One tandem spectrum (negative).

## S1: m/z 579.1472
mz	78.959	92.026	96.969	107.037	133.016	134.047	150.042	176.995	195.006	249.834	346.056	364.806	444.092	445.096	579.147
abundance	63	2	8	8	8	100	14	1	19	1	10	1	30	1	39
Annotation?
Ion formula C20H24N10O9P-; adduct and structure open. Confidence 0.99. Energy setting: 27.5.
Fragment ions: 78.959: O3P-; 96.969: H2O4P-; 107.037: C4H3N4-; 134.047: C5H4N5-; 150.042: C5H4N5O-; 579.147: precursor

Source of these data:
Study organism: Sagittaria trifolia
MS platform: Q Exactive
Study: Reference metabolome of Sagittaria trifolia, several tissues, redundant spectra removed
